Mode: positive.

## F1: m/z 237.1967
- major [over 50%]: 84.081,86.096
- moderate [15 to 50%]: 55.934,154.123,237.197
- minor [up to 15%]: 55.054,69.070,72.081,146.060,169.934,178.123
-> Ion formula probably C14H25N2O+. Retention time: 278 s.
Assigned peaks: 55.054 = C4H7+ loss of C10H18N2O; 69.070 = C5H9+ loss of C9H16N2O; 72.081 = C4H10N+ loss of C10H15NO; 84.081 = C5H10N+ loss of C9H15NO; 86.096 = C5H12N+ loss of C9H13NO; 154.123 = C9H16NO+ loss of C5H9N; 178.123 = C11H16NO+ loss of C3H9N; 237.197 = C14H25N2O+ precursor

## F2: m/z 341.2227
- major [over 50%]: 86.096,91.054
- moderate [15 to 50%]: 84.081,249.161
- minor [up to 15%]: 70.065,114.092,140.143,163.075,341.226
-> Ion C21H29N2O2+, likely [M+H]+ of C21H28N2O2; structure open. Retention time: 279 s.
Assigned peaks: 70.065 = C4H8N+; 84.081 = C5H10N+; 86.096 = C5H12N+; 91.054 = C7H7+; 114.092 = C6H12NO+; 140.143 = C9H18N+; 163.075 = C10H11O2+ loss of C11H18N2; 249.161 = C14H21N2O2+ loss of C7H8; 341.226 = C21H29N2O2+ precursor

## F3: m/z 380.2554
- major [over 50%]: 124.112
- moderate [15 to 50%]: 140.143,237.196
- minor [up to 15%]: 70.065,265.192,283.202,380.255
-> Ion formula C20H34N3O4+; adduct and structure open. Likely class: Carboxylic acids and derivatives. Retention time: 280 s.
Assigned peaks: 70.065 = C4H8N+; 124.112 = C8H14N+; 140.143 = C9H18N+; 237.196 = C14H25N2O+ loss of C6H9NO3; 265.192 = C15H25N2O2+ loss of C5H9NO2; 283.202 = C15H27N2O3+ loss of C5H7NO; 380.255 = C20H34N3O4+ precursor

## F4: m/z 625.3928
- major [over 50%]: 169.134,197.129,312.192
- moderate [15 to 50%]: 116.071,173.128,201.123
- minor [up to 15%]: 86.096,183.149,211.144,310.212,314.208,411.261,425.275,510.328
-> Ion C30H53N6O8+, likely [M+H]+ of C30H52N6O8; structure open. Likely class: Polypeptides. Retention time: 283 s.
Assigned peaks: 86.096 = C5H12N+; 116.071 = C5H10NO2+; 169.134 = C9H17N2O+; 173.128 = C8H17N2O2+; 183.149 = C10H19N2O+; 197.129 = C10H17N2O2+; 201.123 = C9H17N2O3+; 211.144 = C11H19N2O2+; 310.212 = C16H28N3O3+; 312.192 = C15H26N3O4+; 314.208 = C15H28N3O4+; 411.261 = C20H35N4O5+; 425.275 = C21H37N4O5+; 510.328 = C25H44N5O6+ loss of C5H9NO2

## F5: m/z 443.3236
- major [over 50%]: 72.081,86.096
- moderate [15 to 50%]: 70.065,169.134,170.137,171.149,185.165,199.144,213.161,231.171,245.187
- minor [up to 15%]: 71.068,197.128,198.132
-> Ion C22H43N4O5+, likely [M+H]+ of C22H42N4O5; structure open. Likely class: Polypeptides. Retention time: 284 s.
Assigned peaks: 70.065 = C4H8N+; 72.081 = C4H10N+; 86.096 = C5H12N+; 169.134 = C9H17N2O+; 171.149 = C9H19N2O+; 185.165 = C10H21N2O+; 197.128 = C10H17N2O2+; 199.144 = C10H19N2O2+; 213.161 = C11H21N2O2+; 231.171 = C11H23N2O3+; 245.187 = C12H25N2O3+ loss of C10H18N2O2

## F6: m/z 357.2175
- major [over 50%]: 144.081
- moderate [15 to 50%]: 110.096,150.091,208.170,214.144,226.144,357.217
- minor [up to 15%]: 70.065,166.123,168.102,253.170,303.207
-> Ion C21H29N2O3+, likely [M+H]+ of C21H28N2O3; structure open. Likely class: Corynanthean-type alkaloids. Retention time: 284 s.
Possible structures for C21H28N2O3 [M+H]+ (probability): CCC1CN2CCc3c([nH]c4ccccc34)C2CC1C(CO)C(=O)OC 0.50; not listed 0.50
Assigned peaks: 70.065 = C4H8N+; 110.096 = C7H12N+; 144.081 = C10H10N+; 150.091 = C9H12NO+; 166.123 = C10H16NO+ loss of C11H13NO2; 168.102 = C9H14NO2+ loss of C12H15NO; 208.170 = C13H22NO+ loss of C8H7NO2; 214.144 = C11H20NO3+ loss of C10H9N; 226.144 = C12H20NO3+ loss of C9H9N; 253.170 = C17H21N2+ loss of C4H8O3; 303.207 = C18H27N2O2+ loss of C3H2O; 357.217 = C21H29N2O3+ precursor

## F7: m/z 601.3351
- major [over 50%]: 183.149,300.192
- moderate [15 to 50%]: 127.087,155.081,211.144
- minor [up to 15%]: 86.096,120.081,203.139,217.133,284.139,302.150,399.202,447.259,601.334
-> Ion C30H45N6O7+, likely [M+H]+ of C30H44N6O7; structure open. Likely class: Polypeptides. Retention time: 285 s.
Possible structures for C30H44N6O7 [M+H]+ (probability): CC(C)CC(NC(=O)C1CCCN1C(=O)C(Cc1ccccc1)NC(=O)C1CCCN1C(=O)CN)C(=O)NC(C)C(=O)O (in silico) 0.08; CCC(C)C(NC(=O)C1CCCN1C(=O)C(Cc1ccccc1)NC(=O)C1CCCN1C(=O)CN)C(=O)NC(C)C(=O)O (in silico) 0.04; not listed 0.88
Assigned peaks: 86.096 = C5H12N+; 120.081 = C8H10N+; 127.087 = C6H11N2O+; 155.081 = C7H11N2O2+; 183.149 = C10H19N2O+; 203.139 = C9H19N2O3+; 211.144 = C11H19N2O2+; 217.133 = C13H17N2O+; 284.139 = C16H18N3O2+; 300.192 = C14H26N3O4+; 302.150 = C16H20N3O3+; 399.202 = C21H27N4O4+; 447.259 = C23H35N4O5+ loss of C7H10N2O2; 601.334 = C30H45N6O7+ precursor

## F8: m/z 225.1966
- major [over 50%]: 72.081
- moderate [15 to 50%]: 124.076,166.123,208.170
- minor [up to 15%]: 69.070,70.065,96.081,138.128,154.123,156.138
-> Ion C13H25N2O+, likely [M+H]+ of C13H24N2O; structure open. Retention time: 285 s.
Assigned peaks: 69.070 = C5H9+ loss of C8H16N2O; 70.065 = C4H8N+ loss of C9H17NO; 72.081 = C4H10N+ loss of C9H15NO; 96.081 = C6H10N+ loss of C7H15NO; 124.076 = C7H10NO+ loss of C6H15N; 138.128 = C9H16N+ loss of C4H9NO; 154.123 = C9H16NO+ loss of C4H9N; 156.138 = C9H18NO+ loss of C4H7N; 166.123 = C10H16NO+ loss of C3H9N; 208.170 = C13H22NO+ loss of NH3

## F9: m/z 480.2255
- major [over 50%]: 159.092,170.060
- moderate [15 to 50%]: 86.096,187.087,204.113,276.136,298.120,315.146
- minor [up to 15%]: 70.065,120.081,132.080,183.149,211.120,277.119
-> Ion C25H30N5O5+, likely [M+H]+ of C25H29N5O5; structure open. Likely class: Polypeptides. Retention time: 287 s.
Possible structures for C25H29N5O5 [M+H]+ (probability): NC(=O)CCC(NC(=O)C(N)Cc1c[nH]c2ccccc12)C(=O)NC(Cc1ccccc1)C(=O)O 0.50; not listed 0.50
Assigned peaks: 70.065 = C4H8N+; 86.096 = C5H12N+; 120.081 = C8H10N+; 132.080 = C9H10N+; 159.092 = C10H11N2+; 170.060 = C11H8NO+; 183.149 = C10H19N2O+; 187.087 = C11H11N2O+; 204.113 = C11H14N3O+; 277.119 = C14H17N2O4+; 315.146 = C16H19N4O3+ loss of C9H11NO2

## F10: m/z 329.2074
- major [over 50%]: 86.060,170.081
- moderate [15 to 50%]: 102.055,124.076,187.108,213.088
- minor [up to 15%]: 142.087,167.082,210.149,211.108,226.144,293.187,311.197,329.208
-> Ion formula C16H29N2O5+; adduct and structure open. Likely class: Carboxylic acids and derivatives. Retention time: 289 s.
Possible structures for C16H30N2O6 [M+H-H2O]+ (probability): CCCCCC(O)CC(=O)NCCCC(=O)NC(C(=O)O)C(C)O (in silico) 0.13; not listed 0.87
Assigned peaks: 86.060 = C4H8NO+; 102.055 = C4H8NO2+; 124.076 = C7H10NO+; 142.087 = C7H12NO2+ loss of C9H17NO3; 167.082 = C8H11N2O2+ loss of C8H18O3; 170.081 = C8H12NO3+ loss of C8H17NO2; 187.108 = C8H15N2O3+ loss of C8H14O2; 210.149 = C12H20NO2+ loss of C4H9NO3; 211.108 = C10H15N2O3+ loss of C6H14O2; 213.088 = C9H13N2O4+ loss of C7H16O; 226.144 = C12H20NO3+ loss of C4H9NO2; 293.187 = C16H25N2O3+ loss of 2 H2O; 311.197 = C16H27N2O4+ loss of H2O; 329.208 = C16H29N2O5+ precursor

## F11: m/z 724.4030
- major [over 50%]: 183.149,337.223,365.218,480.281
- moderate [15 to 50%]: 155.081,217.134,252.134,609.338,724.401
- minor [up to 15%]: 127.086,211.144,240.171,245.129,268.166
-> Ion C37H54N7O8+, likely [M+H]+ of C37H53N7O8; structure open. Likely class: Polypeptides. Retention time: 294 s.
Possible structures for C37H53N7O8 [M+H]+ (probability): CCC(C)C(NC(=O)C1CCCN1C(=O)CNC(=O)C1CCCN1C(=O)C(Cc1ccccc1)NC(=O)C1CCCN1)C(=O)N1CCCC1C(=O)O (in silico) 0.15; CC(C)CC(NC(=O)C1CCCN1C(=O)CNC(=O)C1CCCN1C(=O)C(Cc1ccccc1)NC(=O)C1CCCN1)C(=O)N1CCCC1C(=O)O (in silico) 0.03; not listed 0.82
Assigned peaks: 127.086 = C6H11N2O+; 155.081 = C7H11N2O2+; 183.149 = C10H19N2O+; 211.144 = C11H19N2O2+; 217.134 = C13H17N2O+; 240.171 = C12H22N3O2+; 245.129 = C14H17N2O2+; 252.134 = C12H18N3O3+; 268.166 = C13H22N3O3+; 480.281 = C23H38N5O6+; 609.338 = C32H45N6O6+ loss of C5H9NO2; 724.401 = C37H54N7O8+ precursor

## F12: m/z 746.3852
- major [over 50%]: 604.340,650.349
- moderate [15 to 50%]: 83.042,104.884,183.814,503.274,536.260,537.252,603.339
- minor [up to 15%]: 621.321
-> Ion C37H53N7NaO8+, likely [M+Na]+ of C37H53N7O8; structure open. Likely class: Polypeptides. Another ion of the same compound would help confirm this. Retention time: 294 s.
Assigned peaks: 621.321 = C36H41N6O4+ loss of CH12NNaO4

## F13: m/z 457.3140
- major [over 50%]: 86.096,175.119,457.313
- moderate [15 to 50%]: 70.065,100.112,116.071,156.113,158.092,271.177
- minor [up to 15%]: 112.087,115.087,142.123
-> Ion C21H41N6O5+, likely [M+H]+ of C21H40N6O5; structure open. Likely class: Polypeptides. Retention time: 296 s.
Assigned peaks: 70.065 = C4H8N+; 86.096 = C5H12N+; 100.112 = C6H14N+; 112.087 = C5H10N3+; 115.087 = C5H11N2O+; 116.071 = C5H10NO2+; 142.123 = C8H16NO+; 156.113 = C7H14N3O+; 158.092 = C6H12N3O2+; 175.119 = C6H15N4O2+; 271.177 = C12H23N4O3+ loss of C9H18N2O2; 457.313 = C21H41N6O5+ precursor

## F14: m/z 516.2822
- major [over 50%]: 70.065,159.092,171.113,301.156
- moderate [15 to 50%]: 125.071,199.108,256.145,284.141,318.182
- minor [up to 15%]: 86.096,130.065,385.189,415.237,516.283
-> Ion C26H38N5O6+, likely [M+H]+ of C26H37N5O6; structure open. Retention time: 296 s.
Possible structures for C26H37N5O6 [M+H]+ (probability): CC(C)CC(NC(=O)C(Cc1c[nH]c2ccccc12)NC(=O)C1CCCN1C(=O)C(N)C(C)O)C(=O)O (in silico) 0.08; CCC(C)C(NC(=O)C(Cc1c[nH]c2ccccc12)NC(=O)C1CCCN1C(=O)C(N)C(C)O)C(=O)O (in silico) 0.04; not listed 0.88
Assigned peaks: 70.065 = C4H8N+; 86.096 = C5H12N+; 125.071 = C6H9N2O+; 130.065 = C9H8N+; 159.092 = C10H11N2+; 171.113 = C8H15N2O2+; 199.108 = C9H15N2O3+; 256.145 = C15H18N3O+; 301.156 = C17H21N2O3+; 516.283 = C26H38N5O6+ precursor

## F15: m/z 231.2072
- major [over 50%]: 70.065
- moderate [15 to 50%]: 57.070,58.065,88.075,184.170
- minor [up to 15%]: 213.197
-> Ion formula C12H27N2O2+; adduct and structure open. Retention time: 297 s.
Assigned peaks: 57.070 = C4H9+ loss of C8H18N2O2; 58.065 = C3H8N+ loss of C9H19NO2; 70.065 = C4H8N+ loss of C8H19NO2; 88.075 = C4H10NO+ loss of C8H17NO; 184.170 = C11H22NO+ loss of CH5NO; 213.197 = C12H25N2O+ loss of H2O

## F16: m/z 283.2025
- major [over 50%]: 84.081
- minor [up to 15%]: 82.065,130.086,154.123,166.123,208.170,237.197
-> Ion formula C15H27N2O3+; adduct and structure open. Likely class: Carboxylic acids and derivatives. Retention time: 297 s.
Assigned peaks: 82.065 = C5H8N+; 84.081 = C5H10N+ loss of C10H17NO3; 130.086 = C6H12NO2+ loss of C9H15NO; 154.123 = C9H16NO+ loss of C6H11NO2; 166.123 = C10H16NO+ loss of C5H11NO2; 208.170 = C13H22NO+ loss of C2H5NO2; 237.197 = C14H25N2O+ loss of CH2O2

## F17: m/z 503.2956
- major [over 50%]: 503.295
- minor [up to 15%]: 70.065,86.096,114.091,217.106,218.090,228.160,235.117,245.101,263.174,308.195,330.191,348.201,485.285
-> Ion C23H40N6NaO5+, likely [M+Na]+ of C23H40N6O5; structure open. Retention time: 298 s.
Assigned peaks: 70.065 = C4H8N+; 86.096 = C5H12N+; 114.091 = C6H12NO+; 218.090 = C9H13N3NaO2+; 228.160 = C12H22NO3+; 235.117 = C9H16N4NaO2+; 245.101 = C10H14N4NaO2+; 308.195 = C14H27N3NaO3+ loss of C9H13N3O2; 348.201 = C15H27N5NaO3+ loss of C8H13NO2; 485.285 = C23H38N6NaO4+ loss of H2O; 503.295 = C23H40N6NaO5+ precursor

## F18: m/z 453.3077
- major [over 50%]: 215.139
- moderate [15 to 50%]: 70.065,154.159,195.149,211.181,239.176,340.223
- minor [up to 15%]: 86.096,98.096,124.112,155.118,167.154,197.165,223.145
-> Ion C23H41N4O5+, likely [M+H]+ of C23H40N4O5; structure open. Retention time: 298 s.
Assigned peaks: 70.065 = C4H8N+; 86.096 = C5H12N+; 98.096 = C6H12N+; 124.112 = C8H14N+; 154.159 = C10H20N+; 155.118 = C8H15N2O+; 167.154 = C10H19N2+; 195.149 = C11H19N2O+; 197.165 = C11H21N2O+; 211.181 = C12H23N2O+; 215.139 = C10H19N2O3+; 223.145 = C12H19N2O2+; 239.176 = C13H23N2O2+; 340.223 = C17H30N3O4+ loss of C6H11NO

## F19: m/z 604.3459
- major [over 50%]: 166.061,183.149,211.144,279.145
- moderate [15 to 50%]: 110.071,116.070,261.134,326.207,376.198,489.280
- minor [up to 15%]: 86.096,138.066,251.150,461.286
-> Ion C29H46N7O7+, likely [M+H]+ of C29H45N7O7; structure open. Likely class: Polypeptides. Retention time: 299 s.
Assigned peaks: 86.096 = C5H12N+; 110.071 = C5H8N3+; 116.070 = C5H10NO2+; 138.066 = C6H8N3O+; 166.061 = C7H8N3O2+; 183.149 = C10H19N2O+; 211.144 = C11H19N2O2+; 279.145 = C13H19N4O3+; 376.198 = C18H26N5O4+; 461.286 = C23H37N6O4+ loss of C6H9NO3; 489.280 = C24H37N6O5+ loss of C5H9NO2

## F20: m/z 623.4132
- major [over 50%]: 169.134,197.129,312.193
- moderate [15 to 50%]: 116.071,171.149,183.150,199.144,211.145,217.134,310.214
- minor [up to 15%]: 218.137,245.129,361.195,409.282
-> Ion C31H55N6O7+, likely [M+H]+ of C31H54N6O7; structure open. Likely class: Polypeptides. Retention time: 299 s.
Assigned peaks: 116.071 = C5H10NO2+; 169.134 = C9H17N2O+; 171.149 = C9H19N2O+; 183.150 = C10H19N2O+; 197.129 = C10H17N2O2+; 199.144 = C10H19N2O2+; 211.145 = C11H19N2O2+; 217.134 = C13H17N2O+; 245.129 = C14H17N2O2+; 312.193 = C15H26N3O4+; 361.195 = C14H27N5O6+•

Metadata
Sample origin: Burkholderia
MS platform: Orbitrap ID-X
Method: Orbitrap ID-X LC-MS/MS
Medium: M20
Extract: butanol
Title: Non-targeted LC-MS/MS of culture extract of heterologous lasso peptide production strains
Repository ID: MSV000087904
